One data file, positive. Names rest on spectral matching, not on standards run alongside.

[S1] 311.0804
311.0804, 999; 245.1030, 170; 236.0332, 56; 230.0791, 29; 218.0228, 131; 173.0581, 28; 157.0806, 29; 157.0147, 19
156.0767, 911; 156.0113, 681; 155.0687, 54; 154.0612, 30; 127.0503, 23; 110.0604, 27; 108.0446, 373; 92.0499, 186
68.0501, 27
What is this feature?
C12H14N4O4S, seen as [M+H]+. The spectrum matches Sulfadimethoxine, COc1cc(NS(=O)(=O)c2ccc(N)cc2)nc(OC)n1 (MSI level 2). The isomer Sulfadoxine (COc1ncnc(NS(=O)(=O)c2ccc(N)cc2)c1OC) fits about as well. Class: Benzenoids / Benzene and substituted derivatives. tR 3.6 min.
Assigned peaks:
92.0499 C6H6N+
108.0446 C6H6NO+
110.0604 C6H8NO+
127.0503 C5H7N2O2+ (loss of C7H8N2O2S)
154.0612 C6H8N3O2+ (loss of C6H7NO2S)
156.0113 C6H6NO2S+ (loss of C6H9N3O2)
156.0767 C6H10N3O2+ (loss of C6H5NO2S)
218.0228 C6H8N3O4S+ (loss of C6H7N)
245.1030 C12H13N4O2+ (loss of H2O2S)
311.0804 C12H15N4O4S+ precursor

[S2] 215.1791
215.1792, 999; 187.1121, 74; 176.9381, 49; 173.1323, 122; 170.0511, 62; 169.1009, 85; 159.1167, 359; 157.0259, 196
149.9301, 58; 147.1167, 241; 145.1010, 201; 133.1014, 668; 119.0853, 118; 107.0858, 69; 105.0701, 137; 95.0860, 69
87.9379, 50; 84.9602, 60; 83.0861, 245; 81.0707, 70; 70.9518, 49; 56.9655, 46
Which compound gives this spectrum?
The ion is C16H23+. (p = 1.00). tR 3.6 min.
Assigned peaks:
81.0707 C6H9+ (loss of C10H14)
83.0861 C6H11+ (loss of C10H12)
95.0860 C7H11+ (loss of C9H12)
105.0701 C8H9+ (loss of C8H14)
107.0858 C8H11+ (loss of C8H12)
119.0853 C9H11+ (loss of C7H12)
133.1014 C10H13+ (loss of C6H10)
145.1010 C11H13+ (loss of C5H10)
147.1167 C11H15+ (loss of C5H8)
159.1167 C12H15+ (loss of C4H8)
173.1323 C13H17+ (loss of C3H6)
215.1792 C16H23+ precursor

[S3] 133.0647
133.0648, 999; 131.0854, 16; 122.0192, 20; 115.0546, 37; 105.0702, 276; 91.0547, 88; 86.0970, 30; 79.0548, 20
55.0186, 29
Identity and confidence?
C9H8O, seen as [M+H]+. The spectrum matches cinnamaldehyde, O=CC=Cc1ccccc1 (MSI level 2). Belongs to Phenylpropanoids and polyketides / Cinnamaldehydes. tR 3.6 min.
Assigned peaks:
55.0186 C3H3O+ (loss of C6H6)
79.0548 C6H7+ (piece *c1ccccc1)
91.0547 C7H7+ benzyl/tropylium
105.0702 C8H9+ (loss of CO)
115.0546 C9H7+ (loss of H2O)
133.0648 C9H9O+ precursor

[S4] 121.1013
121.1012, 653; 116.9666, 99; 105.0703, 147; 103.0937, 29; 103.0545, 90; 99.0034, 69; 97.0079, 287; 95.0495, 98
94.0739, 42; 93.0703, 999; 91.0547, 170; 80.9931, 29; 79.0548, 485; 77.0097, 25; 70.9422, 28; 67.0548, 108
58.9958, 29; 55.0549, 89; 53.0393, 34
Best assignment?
The ion is C9H13+. Possibly formed in the source. (p = 1.00). tR 3.6 min.
Assigned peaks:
55.0549 C4H7+ (loss of C5H6)
67.0548 C5H7+ (loss of C4H6)
79.0548 C6H7+ (loss of C3H6)
91.0547 C7H7+ (loss of C2H6)
93.0703 C7H9+ (loss of C2H4)
105.0703 C8H9+ (loss of CH4)
121.1012 C9H13+ precursor

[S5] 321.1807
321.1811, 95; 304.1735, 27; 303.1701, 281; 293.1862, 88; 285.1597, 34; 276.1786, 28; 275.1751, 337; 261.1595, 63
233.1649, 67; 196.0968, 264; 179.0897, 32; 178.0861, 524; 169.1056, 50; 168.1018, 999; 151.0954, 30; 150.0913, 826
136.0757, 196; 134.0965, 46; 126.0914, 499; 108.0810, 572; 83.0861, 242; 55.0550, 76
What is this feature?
Likely formula C17H24N2O4 ([M+H]+, ion C17H25N2O4+). (p = 0.92). tR 3.7 min.
Assigned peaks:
55.0550 C4H7+
83.0861 C6H11+
108.0810 C7H10N+
126.0914 C7H12NO+ (loss of C10H13NO3)
134.0965 C9H12N+ (loss of C8H13NO4)
136.0757 C8H10NO+ (loss of C9H15NO3)
150.0913 C9H12NO+ (loss of C8H13NO3)
168.1018 C9H14NO2+ (loss of C8H11NO2)
178.0861 C10H12NO2+ (loss of C7H13NO2)
196.0968 C10H14NO3+ (loss of C7H11NO)
233.1649 C14H21N2O+ (loss of C3H4O3)
261.1595 C15H21N2O2+ (loss of C2H4O2)
275.1751 C16H23N2O2+ (loss of CH2O2)
293.1862 C16H25N2O3+ (loss of CO)
303.1701 C17H23N2O3+ (loss of H2O)
321.1811 C17H25N2O4+ precursor

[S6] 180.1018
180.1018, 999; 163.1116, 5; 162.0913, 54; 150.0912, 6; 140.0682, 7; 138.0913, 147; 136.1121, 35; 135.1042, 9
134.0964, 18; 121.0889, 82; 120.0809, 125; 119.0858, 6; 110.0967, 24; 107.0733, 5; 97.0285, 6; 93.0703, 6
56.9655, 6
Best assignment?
The ion is C10H14NO2+. (p = 0.99). tR 3.7 min.
Assigned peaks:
93.0703 C7H9+ (loss of C3H5NO2)
110.0967 C7H12N+ (loss of C3H2O2)
119.0858 C9H11+ (loss of CH3NO2)
120.0809 C8H10N+ (loss of C2H4O2)
121.0889 C8H11N+•
134.0964 C9H12N+ (loss of CH2O2)
136.1121 C9H14N+ (loss of CO2)
138.0913 C8H12NO+ (loss of C2H2O)
150.0912 C9H12NO+ (loss of CH2O)
162.0913 C10H12NO+ (loss of H2O)
180.1018 C10H14NO2+ precursor

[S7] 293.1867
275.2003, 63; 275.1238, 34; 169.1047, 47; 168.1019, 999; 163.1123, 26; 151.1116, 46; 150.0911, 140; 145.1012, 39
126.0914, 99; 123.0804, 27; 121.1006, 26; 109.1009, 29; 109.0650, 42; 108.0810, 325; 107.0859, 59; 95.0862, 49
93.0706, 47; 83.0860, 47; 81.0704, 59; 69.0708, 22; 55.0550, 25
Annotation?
The ion is C16H25N2O3+. (p = 0.98). tR 3.7 min.
Assigned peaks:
81.0704 C6H9+
83.0860 C6H11+
93.0706 C7H9+
95.0862 C7H11+ (loss of C9H14N2O3)
107.0859 C8H11+ (loss of C8H14N2O3)
108.0810 C7H10N+ (loss of C9H15NO3)
109.0650 C7H9O+ (loss of C9H16N2O2)
126.0914 C7H12NO+ (loss of C9H13NO2)
150.0911 C9H12NO+ (loss of C7H13NO2)
151.1116 C10H15O+ (loss of C6H10N2O2)
168.1019 C9H14NO2+ (loss of C7H11NO)

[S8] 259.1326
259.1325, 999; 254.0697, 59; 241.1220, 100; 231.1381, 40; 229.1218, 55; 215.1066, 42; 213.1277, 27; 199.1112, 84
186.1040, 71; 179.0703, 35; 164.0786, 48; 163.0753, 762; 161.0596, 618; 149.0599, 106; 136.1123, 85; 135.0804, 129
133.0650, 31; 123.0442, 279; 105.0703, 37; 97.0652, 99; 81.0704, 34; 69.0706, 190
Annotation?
The ion is C16H19O3+. (p = 1.00). tR 3.7 min.
Assigned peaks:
69.0706 C5H9+ (loss of C11H10O3)
81.0704 C6H9+ (loss of C10H10O3)
97.0652 C6H9O+ (loss of C10H10O2)
105.0703 C8H9+ (loss of C8H10O3)
123.0442 C7H7O2+ (loss of C9H12O)
133.0650 C9H9O+ (loss of C7H10O2)
135.0804 C9H11O+ (loss of C7H8O2)
149.0599 C9H9O2+ (loss of C7H10O)
161.0596 C10H9O2+ (loss of C6H10O)
163.0753 C10H11O2+ (loss of C6H8O)
179.0703 C10H11O3+ (loss of C6H8)
199.1112 C14H15O+ (loss of C2H4O2)
215.1066 C14H15O2+ (loss of C2H4O)
229.1218 C15H17O2+ (loss of CH2O)
231.1381 C15H19O2+ (loss of CO)
241.1220 C16H17O2+ (loss of H2O)
259.1325 C16H19O3+ precursor

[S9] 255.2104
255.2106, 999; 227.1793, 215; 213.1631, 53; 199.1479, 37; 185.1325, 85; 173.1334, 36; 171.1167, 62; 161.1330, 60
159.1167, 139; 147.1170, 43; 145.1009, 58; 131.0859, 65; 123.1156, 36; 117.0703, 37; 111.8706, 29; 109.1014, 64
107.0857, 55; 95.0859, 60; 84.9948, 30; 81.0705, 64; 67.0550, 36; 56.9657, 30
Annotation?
The ion is C19H27+. (p = 1.00). tR 3.7 min.
Assigned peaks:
67.0550 C5H7+ (loss of C14H20)
81.0705 C6H9+ (loss of C13H18)
95.0859 C7H11+ (loss of C12H16)
107.0857 C8H11+ (loss of C11H16)
109.1014 C8H13+ (loss of C11H14)
117.0703 C9H9+ (loss of C10H18)
131.0859 C10H11+ (loss of C9H16)
145.1009 C11H13+ (loss of C8H14)
147.1170 C11H15+ (loss of C8H12)
159.1167 C12H15+ (loss of C7H12)
161.1330 C12H17+ (loss of C7H10)
171.1167 C13H15+ (loss of C6H12)
173.1334 C13H17+ (loss of C6H10)
185.1325 C14H17+ (loss of C5H10)
199.1479 C15H19+ (loss of C4H8)
213.1631 C16H21+ (loss of C3H6)
227.1793 C17H23+ (loss of C2H4)
255.2106 C19H27+ precursor

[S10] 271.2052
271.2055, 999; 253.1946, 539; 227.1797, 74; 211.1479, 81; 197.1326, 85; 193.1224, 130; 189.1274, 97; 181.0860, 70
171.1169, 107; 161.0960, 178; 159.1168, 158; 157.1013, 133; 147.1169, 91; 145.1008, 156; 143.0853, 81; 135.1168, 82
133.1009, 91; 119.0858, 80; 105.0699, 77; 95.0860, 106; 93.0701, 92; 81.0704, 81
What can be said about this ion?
The ion is C19H27O+. Likely class: Steroids and steroid derivatives. (p = 1.00). tR 3.7 min.
Assigned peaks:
81.0704 C6H9+ (loss of C13H18O)
93.0701 C7H9+ (loss of C12H18O)
95.0860 C7H11+ (loss of C12H16O)
105.0699 C8H9+ (loss of C11H18O)
119.0858 C9H11+ (loss of C10H16O)
133.1009 C10H13+ (loss of C9H14O)
135.1168 C10H15+ (loss of C9H12O)
143.0853 C11H11+ (loss of C8H16O)
145.1008 C11H13+ (loss of C8H14O)
147.1169 C11H15+ (loss of C8H12O)
157.1013 C12H13+ (loss of C7H14O)
159.1168 C12H15+ (loss of C7H12O)
161.0960 C11H13O+ (loss of C8H14)
171.1169 C13H15+ (loss of C6H12O)
189.1274 C13H17O+ (loss of C6H10)
197.1326 C15H17+ (loss of C4H10O)
211.1479 C16H19+ (loss of C3H8O)
227.1797 C17H23+ (loss of C2H4O)
253.1946 C19H25+ (loss of H2O)
271.2055 C19H27O+ precursor

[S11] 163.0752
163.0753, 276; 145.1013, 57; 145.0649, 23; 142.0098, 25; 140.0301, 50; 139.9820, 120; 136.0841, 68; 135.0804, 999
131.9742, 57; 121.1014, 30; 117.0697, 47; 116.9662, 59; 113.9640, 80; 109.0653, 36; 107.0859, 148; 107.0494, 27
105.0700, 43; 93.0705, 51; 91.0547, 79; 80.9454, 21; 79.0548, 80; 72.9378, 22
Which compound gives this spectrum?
The ion is C10H11O2+. (p = 1.00). tR 3.7 min.
Assigned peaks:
79.0548 C6H7+ (loss of C4H4O2)
91.0547 C7H7+ (loss of C3H4O2)
93.0705 C7H9+ (loss of C3H2O2)
105.0700 C8H9+ (loss of C2H2O2)
107.0859 C8H11+ (loss of C2O2)
117.0697 C9H9+ (loss of CH2O2)
135.0804 C9H11O+ (loss of CO)
163.0753 C10H11O2+ precursor

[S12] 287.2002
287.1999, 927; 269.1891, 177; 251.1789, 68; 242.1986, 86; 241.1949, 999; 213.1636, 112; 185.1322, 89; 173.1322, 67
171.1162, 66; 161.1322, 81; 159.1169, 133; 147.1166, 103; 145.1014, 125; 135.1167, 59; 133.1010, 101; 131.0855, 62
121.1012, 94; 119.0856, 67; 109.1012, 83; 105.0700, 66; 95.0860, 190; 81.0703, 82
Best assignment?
The ion is C19H27O2+. (p = 1.00). tR 3.7 min.
Assigned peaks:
81.0703 C6H9+
95.0860 C7H11+ (loss of C12H16O2)
105.0700 C8H9+ (loss of C11H18O2)
109.1012 C8H13+ (loss of C11H14O2)
119.0856 C9H11+ (loss of C10H16O2)
121.1012 C9H13+ (loss of C10H14O2)
131.0855 C10H11+ (loss of C9H16O2)
133.1010 C10H13+ (loss of C9H14O2)
135.1167 C10H15+ (loss of C9H12O2)
145.1014 C11H13+ (loss of C8H14O2)
147.1166 C11H15+ (loss of C8H12O2)
159.1169 C12H15+ (loss of C7H12O2)
161.1322 C12H17+ (loss of C7H10O2)
171.1162 C13H15+ (loss of C6H12O2)
173.1322 C13H17+ (loss of C6H10O2)
185.1322 C14H17+ (loss of C5H10O2)
213.1636 C16H21+ (loss of C3H6O2)
241.1949 C18H25+ (loss of CH2O2)
251.1789 C19H23+ (loss of 2 H2O)
287.1999 C19H27O2+ precursor

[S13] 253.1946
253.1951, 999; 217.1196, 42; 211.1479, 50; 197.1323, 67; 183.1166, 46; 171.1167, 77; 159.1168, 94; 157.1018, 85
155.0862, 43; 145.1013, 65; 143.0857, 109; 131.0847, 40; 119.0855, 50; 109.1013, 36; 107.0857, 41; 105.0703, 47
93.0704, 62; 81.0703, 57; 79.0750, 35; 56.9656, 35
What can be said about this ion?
The ion is C19H25+. (p = 1.00). tR 3.7 min.
Assigned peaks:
81.0703 C6H9+ (loss of C13H16)
93.0704 C7H9+ (loss of C12H16)
105.0703 C8H9+ (loss of C11H16)
107.0857 C8H11+ (loss of C11H14)
109.1013 C8H13+ (loss of C11H12)
119.0855 C9H11+ (loss of C10H14)
131.0847 C10H11+ (loss of C9H14)
143.0857 C11H11+ (loss of C8H14)
145.1013 C11H13+ (loss of C8H12)
155.0862 C12H11+ (loss of C7H14)
157.1018 C12H13+ (loss of C7H12)
159.1168 C12H15+ (loss of C7H10)
171.1167 C13H15+ (loss of C6H10)
183.1166 C14H15+ (loss of C5H10)
197.1323 C15H17+ (loss of C4H8)
211.1479 C16H19+ (loss of C3H6)
253.1951 C19H25+ precursor

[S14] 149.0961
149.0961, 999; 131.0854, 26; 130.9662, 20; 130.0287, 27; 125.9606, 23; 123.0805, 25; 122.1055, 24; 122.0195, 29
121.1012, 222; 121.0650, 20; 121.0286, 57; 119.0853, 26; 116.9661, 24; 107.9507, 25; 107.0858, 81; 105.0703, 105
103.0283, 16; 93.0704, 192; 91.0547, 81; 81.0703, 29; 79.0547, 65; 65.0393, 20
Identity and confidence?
The ion is C10H13O+. (p = 1.00). tR 3.7 min.
Assigned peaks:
65.0393 C5H5+ (loss of C5H8O)
79.0547 C6H7+ (loss of C4H6O)
81.0703 C6H9+ (loss of C4H4O)
91.0547 C7H7+ (loss of C3H6O)
93.0704 C7H9+ (loss of C3H4O)
105.0703 C8H9+ (loss of C2H4O)
107.0858 C8H11+ (loss of C2H2O)
119.0853 C9H11+ (loss of CH2O)
121.0650 C8H9O+ (loss of C2H4)
121.1012 C9H13+ (loss of CO)
123.0805 C8H11O+ (loss of C2H2)
131.0854 C10H11+ (loss of H2O)
149.0961 C10H13O+ precursor

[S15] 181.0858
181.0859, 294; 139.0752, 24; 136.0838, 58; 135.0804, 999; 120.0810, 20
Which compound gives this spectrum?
The ion is C10H13O3+. (p = 1.00). tR 3.7 min.
Assigned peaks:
135.0804 C9H11O+ (loss of CH2O2)
181.0859 C10H13O3+ precursor

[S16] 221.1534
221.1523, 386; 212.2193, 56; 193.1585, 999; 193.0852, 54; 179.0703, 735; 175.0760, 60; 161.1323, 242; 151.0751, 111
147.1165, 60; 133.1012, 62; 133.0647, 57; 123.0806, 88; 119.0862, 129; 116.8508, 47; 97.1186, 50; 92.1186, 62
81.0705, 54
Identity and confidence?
The ion is C14H21O2+. (p = 0.98). tR 3.8 min.
Assigned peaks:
81.0705 C6H9+ (loss of C8H12O2)
119.0862 C9H11+ (loss of C5H10O2)
123.0806 C8H11O+ (loss of C6H10O)
133.0647 C9H9O+ (loss of C5H12O)
133.1012 C10H13+ (loss of C4H8O2)
147.1165 C11H15+ (loss of C3H6O2)
151.0751 C9H11O2+ (loss of C5H10)
161.1323 C12H17+ (loss of C2H4O2)
193.1585 C13H21O+ (loss of CO)
221.1523 C14H21O2+ precursor
Ranked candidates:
C=C(C)CCC1=C(C=C(C)C)C(=O)C1OC as [M+H]+: 0.10
[(2E,6Z,10E)-cyclododeca-2,6,10-trien-1-yl] acetate, CC(=O)OC1C=CCCC=CCCC=CC1 as [M+H]+: 0.09
COC=C1CCC2(C)CC(=O)C12C=C(C)C as [M+H]+: 0.08
1,3,4,5,7,8-hexamethyltricyclo[5.1.0.03,5]octane-2,6-dione, CC1C2(C)C(=O)C3(C)C(C)C3(C)C(=O)C12C as [M+H]+: 0.06
5,7a-Dihydroxy-13-normarasm-8-one, CC1(C)CC2C(=O)C(O)C3(CO)CC3(C)C2C1 as [M+H-H2O]+: 0.04
not listed: 0.63

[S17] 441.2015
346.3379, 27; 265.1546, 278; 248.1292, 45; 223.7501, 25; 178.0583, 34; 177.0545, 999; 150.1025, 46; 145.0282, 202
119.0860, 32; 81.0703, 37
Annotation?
Tentative: Diferuloyl putrescine (C24H28N2O6, [M+H]+), COc1cc(C=CC(=O)NCCCCNC(=O)C=Cc2ccc(O)c(OC)c2)ccc1O, or a close isomer. (Benzenoids / Phenols). tR 3.8 min.
Assigned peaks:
145.0282 C9H5O2+
177.0545 C10H9O3+
248.1292 C14H18NO3+ (loss of C10H11NO3)
265.1546 C14H21N2O3+ (loss of C10H8O3)

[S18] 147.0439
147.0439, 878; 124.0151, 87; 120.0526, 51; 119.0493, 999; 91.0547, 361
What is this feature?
The ion is C9H7O2+. Possibly formed in the source. (p = 1.00). tR 3.8 min.
Assigned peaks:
91.0547 C7H7+ (loss of C2O2)
119.0493 C8H7O+ (loss of CO)
147.0439 C9H7O2+ precursor

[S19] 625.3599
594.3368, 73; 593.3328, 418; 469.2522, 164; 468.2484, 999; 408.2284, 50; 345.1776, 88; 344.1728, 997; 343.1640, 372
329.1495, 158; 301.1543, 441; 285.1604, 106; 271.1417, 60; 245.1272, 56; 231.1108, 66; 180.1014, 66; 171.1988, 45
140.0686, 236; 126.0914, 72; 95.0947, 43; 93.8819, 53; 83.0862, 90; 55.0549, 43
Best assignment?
Likely formula C34H48N4O7 ([M+H]+, ion C34H49N4O7+). Likely class: Tetrapyrroles and derivatives. (p = 0.97). tR 3.8 min.
Assigned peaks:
55.0549 C4H7+
83.0862 C6H11+
126.0914 C7H12NO+
140.0686 C5H8N4O+•
180.1014 C10H14NO2+
285.1604 C17H21N2O2+
301.1543 C17H21N2O3+
329.1495 C18H21N2O4+
343.1640 C16H25NO7+•
344.1728 C19H24N2O4+•
408.2284 C24H30N3O3+
468.2484 C26H34N3O5+ (loss of C8H15NO2)
593.3328 C33H45N4O6+ (loss of CH4O)

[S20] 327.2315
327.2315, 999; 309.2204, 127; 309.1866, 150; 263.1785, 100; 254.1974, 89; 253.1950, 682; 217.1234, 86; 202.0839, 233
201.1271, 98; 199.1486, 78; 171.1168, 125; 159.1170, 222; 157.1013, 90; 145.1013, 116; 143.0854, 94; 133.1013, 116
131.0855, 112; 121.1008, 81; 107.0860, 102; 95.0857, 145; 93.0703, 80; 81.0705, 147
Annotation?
The ion is C22H31O2+. (p = 1.00). tR 3.9 min.
Assigned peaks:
81.0705 C6H9+
93.0703 C7H9+
95.0857 C7H11+
107.0860 C8H11+
121.1008 C9H13+
131.0855 C10H11+ (loss of C12H20O2)
133.1013 C10H13+ (loss of C12H18O2)
143.0854 C11H11+ (loss of C11H20O2)
145.1013 C11H13+ (loss of C11H18O2)
157.1013 C12H13+ (loss of C10H18O2)
159.1170 C12H15+ (loss of C10H16O2)
171.1168 C13H15+ (loss of C9H16O2)
199.1486 C15H19+ (loss of C7H12O2)
201.1271 C14H17O+ (loss of C8H14O)
217.1234 C14H17O2+ (loss of C8H14)
253.1950 C19H25+ (loss of C3H6O2)
309.2204 C22H29O+ (loss of H2O)
327.2315 C22H31O2+ precursor

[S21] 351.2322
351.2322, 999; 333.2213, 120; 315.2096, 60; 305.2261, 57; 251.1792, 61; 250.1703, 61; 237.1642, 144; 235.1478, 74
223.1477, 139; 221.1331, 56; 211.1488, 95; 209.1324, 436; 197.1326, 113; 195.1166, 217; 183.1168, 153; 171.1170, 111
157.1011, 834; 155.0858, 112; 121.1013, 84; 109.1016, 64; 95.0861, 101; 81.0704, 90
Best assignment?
The ion is C24H31O2+. (p = 0.96). tR 3.9 min.
Assigned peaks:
81.0704 C6H9+
95.0861 C7H11+
109.1016 C8H13+
121.1013 C9H13+
155.0858 C12H11+ (loss of C12H20O2)
157.1011 C12H13+ (loss of C12H18O2)
171.1170 C13H15+ (loss of C11H16O2)
183.1168 C14H15+ (loss of C10H16O2)
195.1166 C15H15+ (loss of C9H16O2)
197.1326 C15H17+ (loss of C9H14O2)
209.1324 C16H17+ (loss of C8H14O2)
211.1488 C16H19+ (loss of C8H12O2)
221.1331 C17H17+ (loss of C7H14O2)
223.1477 C17H19+ (loss of C7H12O2)
235.1478 C18H19+ (loss of C6H12O2)
237.1642 C18H21+ (loss of C6H10O2)
251.1792 C19H23+ (loss of C5H8O2)
305.2261 C23H29+ (loss of CH2O2)
333.2213 C24H29O+ (loss of H2O)
351.2322 C24H31O2+ precursor

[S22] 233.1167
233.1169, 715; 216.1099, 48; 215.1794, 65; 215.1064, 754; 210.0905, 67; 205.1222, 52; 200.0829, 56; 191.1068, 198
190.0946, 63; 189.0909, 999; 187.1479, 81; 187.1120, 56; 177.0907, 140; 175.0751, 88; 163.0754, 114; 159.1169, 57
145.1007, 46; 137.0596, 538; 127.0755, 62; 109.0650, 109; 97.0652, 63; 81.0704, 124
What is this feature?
The ion is C14H17O3+. (p = 1.00). tR 3.9 min.
Assigned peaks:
81.0704 C6H9+ (loss of C8H8O3)
97.0652 C6H9O+ (loss of C8H8O2)
109.0650 C7H9O+ (loss of C7H8O2)
127.0755 C7H11O2+ (loss of C7H6O)
137.0596 C8H9O2+ (loss of C6H8O)
145.1007 C11H13+ (loss of C3H4O3)
159.1169 C12H15+ (loss of C2H2O3)
163.0754 C10H11O2+ (loss of C4H6O)
175.0751 C11H11O2+ (loss of C3H6O)
177.0907 C11H13O2+ (loss of C3H4O)
187.1120 C13H15O+ (loss of CH2O2)
189.0909 C12H13O2+ (loss of C2H4O)
191.1068 C12H15O2+ (loss of C2H2O)
205.1222 C13H17O2+ (loss of CO)
215.1064 C14H15O2+ (loss of H2O)
233.1169 C14H17O3+ precursor

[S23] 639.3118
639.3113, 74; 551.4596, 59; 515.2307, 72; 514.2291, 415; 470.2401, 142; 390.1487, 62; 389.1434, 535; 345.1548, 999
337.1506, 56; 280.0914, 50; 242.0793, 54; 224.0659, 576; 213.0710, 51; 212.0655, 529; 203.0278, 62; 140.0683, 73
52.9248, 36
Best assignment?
Unassigned. tR 3.9 min.

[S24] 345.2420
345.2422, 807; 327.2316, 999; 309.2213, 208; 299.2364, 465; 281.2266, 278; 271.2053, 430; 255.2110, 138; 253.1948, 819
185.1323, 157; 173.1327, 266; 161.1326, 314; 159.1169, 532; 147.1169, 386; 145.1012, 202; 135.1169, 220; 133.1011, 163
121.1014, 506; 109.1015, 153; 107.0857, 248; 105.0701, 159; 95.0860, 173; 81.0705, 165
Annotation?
The ion is C22H33O3+. (p = 1.00). tR 3.9 min.
Assigned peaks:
81.0705 C6H9+
95.0860 C7H11+
105.0701 C8H9+
107.0857 C8H11+
109.1015 C8H13+
121.1014 C9H13+
133.1011 C10H13+
135.1169 C10H15+
145.1012 C11H13+
147.1169 C11H15+ (loss of C11H18O3)
159.1169 C12H15+ (loss of C10H18O3)
161.1326 C12H17+ (loss of C10H16O3)
173.1327 C13H17+ (loss of C9H16O3)
185.1323 C14H17+ (loss of C8H16O3)
253.1948 C19H25+ (loss of C3H8O3)
255.2110 C19H27+ (loss of C3H6O3)
271.2053 C19H27O+ (loss of C3H6O2)
281.2266 C21H29+ (loss of CH2O2 + H2O)
299.2364 C21H31O+ (loss of CH2O2)
309.2213 C22H29O+ (loss of 2 H2O)
327.2316 C22H31O2+ (loss of H2O)
345.2422 C22H33O3+ precursor
Ranked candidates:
Dinorhyocholic acid, CC(C(=O)O)C1CCC2C3C(O)C(O)C4CC(O)CCC4(C)C3CCC12C as [M+H-2H2O]+: 0.17
CC1C(=O)OC2CC3C4CCC5CC6OC6CC5(C)C4CCC3(C)C21 as [M+H]+: 0.09
CC1C(=O)OC2CC3C4CCC5CC(O)C(O)CC5(C)C4CCC3(C)C21 as [M+H-H2O]+: 0.07
CC(C(=O)O)C1CCC2C3CC(=O)C45CC4CCC5(C)C3CCC12C as [M+H]+: 0.04
CC1C(=O)OC2CC3C4CCC5CC(=O)CCC5(C)C4CCC3(C)C21 as [M+H]+: 0.04
not listed: 0.59

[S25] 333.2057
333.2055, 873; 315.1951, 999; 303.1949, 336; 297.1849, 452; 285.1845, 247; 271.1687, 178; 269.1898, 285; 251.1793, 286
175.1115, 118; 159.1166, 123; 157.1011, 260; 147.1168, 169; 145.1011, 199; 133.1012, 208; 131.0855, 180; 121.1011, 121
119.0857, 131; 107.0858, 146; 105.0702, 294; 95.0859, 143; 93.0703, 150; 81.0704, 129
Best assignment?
The ion is C20H29O4+. (p = 1.00). tR 4.0 min.
Assigned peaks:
81.0704 C6H9+
93.0703 C7H9+
95.0859 C7H11+
105.0702 C8H9+
107.0858 C8H11+
119.0857 C9H11+
121.1011 C9H13+
131.0855 C10H11+
133.1012 C10H13+
145.1011 C11H13+ (loss of C9H16O4)
147.1168 C11H15+ (loss of C9H14O4)
157.1011 C12H13+ (loss of C8H16O4)
159.1166 C12H15+ (loss of C8H14O4)
175.1115 C12H15O+ (loss of C8H14O3)
251.1793 C19H23+ (loss of CH6O4)
269.1898 C19H25O+ (loss of CH2O2 + H2O)
271.1687 C18H23O2+ (loss of C2H6O2)
285.1845 C19H25O2+ (loss of CH4O2)
297.1849 C20H25O2+ (loss of 2 H2O)
303.1949 C19H27O3+ (loss of CH2O)
315.1951 C20H27O3+ (loss of H2O)
333.2055 C20H29O4+ precursor

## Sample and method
Organism or sample type: Rattus norvegicus
Mass spectrometer: Q Exactive
Preparation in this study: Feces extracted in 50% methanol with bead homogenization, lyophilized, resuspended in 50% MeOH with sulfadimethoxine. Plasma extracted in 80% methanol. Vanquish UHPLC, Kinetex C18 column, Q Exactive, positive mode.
Strain: Sprague Dawley
Sleep: sleep deprivation
Latitude and longitude as deposited: 42.06 N, 87.67 W
Method: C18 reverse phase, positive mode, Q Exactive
Treatment: control diet
Time: time point 3
Material: feces
Extract: methanol-water methanol-water (1:1)
Study: ONR Primary - Stool and Plasma
Keywords: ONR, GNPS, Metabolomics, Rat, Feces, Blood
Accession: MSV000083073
